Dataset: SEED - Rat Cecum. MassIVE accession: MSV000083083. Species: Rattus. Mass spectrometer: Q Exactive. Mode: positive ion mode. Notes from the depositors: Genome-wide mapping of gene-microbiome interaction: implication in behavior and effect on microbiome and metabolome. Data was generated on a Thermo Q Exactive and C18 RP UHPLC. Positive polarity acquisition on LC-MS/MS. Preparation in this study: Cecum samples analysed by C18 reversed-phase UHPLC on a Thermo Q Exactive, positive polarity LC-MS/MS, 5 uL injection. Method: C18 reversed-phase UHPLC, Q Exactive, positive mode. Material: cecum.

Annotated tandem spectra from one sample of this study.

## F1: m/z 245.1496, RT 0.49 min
[245.148]=100 [C11H21N2O4+ (precursor)]; [100.076]=33 [C5H10NO+]
[200.128]=32 [C10H18NO3+]; [101.060]=21 [C5H9O2+]
[118.086]=17 [C5H12NO2+]; [228.122]=16 [C11H18NO4+]
[84.081]=13 [C5H10N+]; [86.097]=10 [C5H12N+]
[182.116]=8 [C10H16NO2+]; [131.057]=7
[145.096]=7 [C6H13N2O2+]; [70.065]=7 [C4H8N+]
[116.070]=6 [C5H10NO2+]; [87.044]=5 [C4H7O2+]
[158.092]=3; [55.055]=3 [C4H7+]
[129.102]=2 [C6H13N2O+]; [83.049]=2 [C5H7O+]
[104.071]=2 [C4H10NO2+]; [130.086]=2 [C6H12NO2+]
[112.075]=2 [C6H10NO+]; [218.137]=2
The ion is C11H21N2O4+. Likely class: Carboxylic acids and derivatives. (p = 1.00)

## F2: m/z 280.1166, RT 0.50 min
[84.081]=100 [C5H10N+]; [234.112]=64 [C13H16NO3+]
[262.107]=47 [C14H16NO4+]; [176.070]=44 [C10H10NO2+]
[280.118]=42 [C14H18NO5+ (precursor)]; [120.081]=38 [C8H10N+]
[132.081]=25 [C9H10N+]; [131.058]=17
[216.103]=17 [C13H14NO2+]; [91.054]=17 [C7H7+]
[156.081]=16 [C11H10N+]; [143.118]=15
[235.108]=14; [130.065]=13 [C9H8N+]
[87.031]=10; [198.091]=10 [C13H12NO+]
[131.049]=6 [C9H7O+]; [144.081]=5 [C10H10N+]
[174.091]=4; [55.055]=4
[70.065]=3; [166.086]=3
The ion is C14H18NO5+. (p = 0.93)

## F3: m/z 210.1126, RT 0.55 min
[210.112]=100 [C11H16NO3+ (precursor)]; [110.060]=76 [C6H8NO+]
[101.060]=43 [C5H9O2+]; [55.055]=28 [C4H7+]
[83.049]=6 [C5H7O+]; [70.065]=6 [C4H8N+]
[82.065]=4 [C5H8N+]; [73.052]=3
[169.990]=3; [151.039]=2
The ion is C11H16NO3+. (p = 0.99).
Ranked candidates for C11H15NO3 [M+H]+: 5-(4-methyl-2-oxo-1-pyridinyl)pentanoic acid, Cc1ccn(CCCCC(=O)O)c(=O)c1, p=6% | 5-(3-methyl-2-oxo-1-pyridinyl)pentanoic acid, Cc1cccn(CCCCC(=O)O)c1=O, p=4% | not listed, p=90%

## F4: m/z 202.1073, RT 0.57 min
[202.107]=100 [C9H16NO4+ (precursor)]; [184.096]=37 [C9H14NO3+]
[142.086]=30 [C7H12NO2+]; [86.096]=27 [C5H12N+]
[124.076]=25 [C7H10NO+]; [116.034]=25 [C4H6NO3+]
[98.023]=22 [C4H4NO2+]; [100.040]=14 [C4H6NO2+]
[73.029]=13 [C3H5O2+]; [72.045]=11 [C3H6NO+]
[156.139]=8; [57.070]=7 [C4H9+]
[85.065]=6 [C5H9O+]; [70.066]=6 [C4H8N+]
[60.045]=5 [C2H6NO+]; [70.029]=5 [C3H4NO+]
[173.129]=5; [156.102]=5 [C8H14NO2+]
[184.132]=5; [95.050]=5 [C6H7O+]
[72.081]=4 [C4H10N+]; [132.102]=4 [C6H14NO2+]
The ion is C9H16NO4+. Likely class: Organooxygen compounds. (p = 1.00)

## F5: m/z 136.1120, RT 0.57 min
[136.112]=100 [C9H14N+ (precursor)]; [91.054]=14 [C7H7+]
[121.089]=6 [C8H11N+•]; [119.049]=6
[118.065]=3; [119.024]=1
[110.035]=1; [108.081]=1 [C7H10N+]
[94.040]=1; [70.942]=1
[122.036]=1; [55.935]=1
[94.065]=1
The ion is C9H14N+. (p = 1.00)

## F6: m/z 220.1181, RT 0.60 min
[90.055]=100 [C3H8NO2+]; [202.107]=29 [C9H16NO4+]
[220.119]=26 [C9H18NO5+ (precursor)]; [184.097]=24 [C9H14NO3+]
[116.034]=13 [C4H6NO3+ from *C(O)=NCCC(=O)O]; [124.076]=11 [C7H10NO+]
[72.045]=11 [C3H6NO+]; [85.065]=8 [C5H9O+]
[60.045]=8; [103.075]=7 [C5H11O2+ from *C(O)C(C)(C)CO]
[142.086]=7 [C7H12NO2+]; [98.024]=7 [C4H4NO2+]
[86.096]=6 [C5H12N+]; [132.102]=5
[95.049]=5 [C6H7O+]
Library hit: pantothenic acid; C9H17NO5; [M+H]+; N(CCC(=O)O)=C(O)C(O)C(C)(C)CO. A positional isomer or stereoisomer could give the same spectrum. Compound class: Organic oxygen compounds > Organooxygen compounds.

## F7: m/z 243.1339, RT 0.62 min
[243.134]=100 [C11H19N2O4+ (precursor)]; [86.096]=53 [C5H12N+]
[197.128]=32 [C10H17N2O2+]; [84.044]=32 [C4H6NO+]
[132.102]=27 [C6H14NO2+]; [84.081]=16 [C5H10N+]
[138.092]=15 [C8H12NO+]; [83.061]=15
[82.065]=6; [80.050]=5
[70.066]=5 [C4H8N+]; [72.081]=5 [C4H10N+]
[201.123]=4; [156.139]=4
[136.076]=3; [208.097]=3
[144.102]=3; [154.086]=3
[81.034]=3; [87.019]=3
[97.065]=2; [59.961]=2
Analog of Pyroglutamylvaline (CC(C)C(NC(=O)C1CCC(=O)N1)C(=O)O); mass difference +14.0157, +CH2. Likely C11H18N2O4, observed as [M+H]+. The formula is firmer than the structure.

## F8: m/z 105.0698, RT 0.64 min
[105.070]=100 [C8H9+ (precursor)]; [79.054]=24 [C6H7+]
[103.054]=20; [53.039]=3 [C4H5+]
[95.049]=3; [80.058]=1
The ion is C8H9+. May be an in-source fragment. (p = 1.00)

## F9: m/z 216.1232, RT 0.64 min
[121.065]=100 [C8H9O+]; [198.112]=53 [C10H16NO3+]
[138.092]=20 [C8H12NO+]; [96.045]=18 [C5H6NO+]
[216.123]=13 [C10H18NO4+ (precursor)]; [70.066]=9 [C4H8N+]
[157.026]=8; [86.097]=6 [C5H12N+]
[84.045]=5 [C4H6NO+]; [96.108]=4
[159.946]=4; [116.071]=4 [C5H10NO2+]
[84.081]=4 [C5H10N+]; [177.090]=4
[74.097]=4
Ion C10H18NO4+, likely [M+H]+ of C10H17NO4; structure open. (p = 0.85)

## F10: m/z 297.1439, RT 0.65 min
[297.144]=100 [C14H21N2O5+ (precursor)]; [192.102]=60 [C11H14NO2+]
[255.134]=16 [C12H19N2O4+]; [192.029]=16
[262.070]=14; [210.112]=12 [C11H16NO3+]
[126.055]=12 [C6H8NO2+]; [244.060]=11
[194.118]=10 [C11H16NO2+]; [84.081]=8 [C5H10N+]
[218.046]=4; [130.086]=4 [C6H12NO2+]
[279.135]=3; [232.061]=3
[169.187]=3; [200.156]=2
[86.096]=2; [79.105]=2
[176.211]=2; [269.165]=2
[70.065]=2; [69.070]=2
Ion C14H21N2O5+, likely [M+H]+ of C14H20N2O5; structure open. Likely class: Carboxylic acids and derivatives. (p = 0.93).
Ranked candidates for C14H20N2O5 [M+H]+: CC(=O)NC(CCCCn1cc(O)c(=O)cc1C)C(=O)O (in silico), p=5% | CC(=O)NC(CCCCNCC(=O)c1ccco1)C(=O)O (in silico), p=5% | not listed, p=90%

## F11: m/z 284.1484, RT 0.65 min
[266.139]=100 [C14H20NO4+]; [105.070]=39 [C8H9+]
[134.096]=24 [C9H12N+]; [248.128]=10 [C14H18NO3+]
[267.145]=10; [85.065]=6 [C5H9O+]
[204.886]=5; [238.108]=5 [C12H16NO4+]
[213.940]=5
Ion C14H22NO5+, likely [M+H]+ of C14H21NO5; structure open. (p = 0.98).
Ranked candidates for C14H21NO5 [M+H]+: 3,4,5,6-tetrahydroxy-2-(2-phenylethylamino)hexanal, O=CC(NCCc1ccccc1)C(O)C(O)C(O)CO, p=14% | OCC1OC(O)(CNCCc2ccccc2)C(O)C1O (in silico), p=5% | OC1COC(O)(CNCCc2ccccc2)C(O)C1O (in silico), p=5% | OCC1(O)OC(CNCCc2ccccc2)C(O)C1O, p=3% | not listed, p=73%

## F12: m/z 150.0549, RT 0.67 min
[150.055]=100 [C8H8NO2+ (precursor)]; [122.060]=11 [C7H8NO+]
[90.903]=4; [133.028]=4 [C8H5O2+]
[95.049]=3 [C6H7O+]; [122.019]=1
[131.930]=1; [132.044]=1 [C8H6NO+]
[121.028]=1 [C7H5O2+]; [89.939]=1
[121.088]=1
The ion is C8H8NO2+. (p = 1.00)

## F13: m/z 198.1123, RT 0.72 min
[198.112]=100 [C10H16NO3+ (precursor)]; [138.091]=40 [C8H12NO+]
[152.107]=19 [C9H14NO+]; [74.097]=11 [C4H12N+]
[180.102]=5 [C10H14NO2+]; [112.075]=5 [C6H10NO+]
[174.985]=4; [81.033]=4 [C5H5O+]
[186.917]=3; [101.059]=3 [C5H9O2+]
[146.964]=3
The ion is C10H16NO3+. (p = 1.00)

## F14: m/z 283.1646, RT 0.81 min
[283.165]=100 [C14H23N2O4+ (precursor)]; [83.061]=22 [C4H7N2+]
[183.113]=19 [C9H15N2O2+]; [266.140]=10 [C14H20NO4+]
[105.070]=9 [C8H9+]; [101.059]=5 [C5H9O2+]
[116.044]=5
Ion formula probably C14H23N2O4+. (p = 0.79)

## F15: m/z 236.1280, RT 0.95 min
[105.070]=100 [C8H9+]; [236.127]=97 [C13H18NO3+ (precursor)]
[137.107]=9; [218.116]=8
[134.096]=8 [C9H12N+]; [190.122]=6 [C12H16NO+]
[70.066]=6 [C4H8N+]; [213.052]=5
[60.058]=4
The ion is C13H18NO3+. (p = 0.99)

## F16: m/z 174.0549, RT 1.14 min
[146.060]=100 [C9H8NO+]; [174.055]=54 [C10H8NO2+ (precursor)]
[151.938]=4; [147.063]=4
The ion is C10H8NO2+. (p = 1.00).
Ranked candidates: (2-oxo-2,3-dihydro-1H-indol-3-yl)acetic acid, O=C(O)CC1C(O)=Nc2ccccc21 as [M+H-H2O]+, p=26% | N-Phenylmaleimide, O=C1C=CC(=O)N1c1ccccc1 as [M+H]+, p=4% | not listed, p=70%

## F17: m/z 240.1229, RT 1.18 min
[240.123]=100 [C12H18NO4+ (precursor)]; [140.071]=68 [C7H10NO2+]
[101.060]=24 [C5H9O2+]; [55.055]=14 [C4H7+]
[83.049]=5 [C5H7O+]; [145.176]=3
[163.119]=3; [52.942]=3
The ion is C12H18NO4+. (p = 0.99).
Ranked candidates for C12H17NO4 [M+H]+: CCc1c(O)c(=O)ccn1CCCCC(=O)O (in silico), p=17% | not listed, p=83%

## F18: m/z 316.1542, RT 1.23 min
[316.154]=100 [C18H22NO4+ (precursor)]; [216.102]=35 [C13H14NO2+]
[114.066]=10; [185.083]=10 [C12H11NO+•]
[55.054]=10 [C4H7+]; [285.137]=9 [C17H19NO3+•]
[101.060]=8 [C5H9O2+]; [70.065]=8 [C4H8N+]
[65.093]=6; [85.119]=6
[51.942]=5
Ion formula probably C18H22NO4+. (p = 0.81)

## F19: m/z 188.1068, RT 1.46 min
[188.107]=100 [C12H14NO+ (precursor)]; [170.096]=45 [C12H12N+]
[146.096]=22 [C10H12N+]; [144.081]=21 [C10H10N+]
[146.060]=10 [C9H8NO+]; [88.022]=10
[142.065]=8 [C10H8N+]; [155.072]=6 [C11H9N+•]
[161.188]=5; [185.997]=5
[101.059]=5; [170.060]=5
[95.075]=4; [65.985]=4
The ion is C12H14NO+. (p = 1.00)

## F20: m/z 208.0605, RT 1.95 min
[162.055]=100 [C9H8NO2+]; [149.060]=25 [C9H9O2+]
[208.060]=14 [C10H10NO4+ (precursor)]; [84.960]=8
[163.129]=4; [84.924]=3
Ion C10H10NO4+, likely [M+H]+ of C10H9NO4; structure open. (p = 0.90)
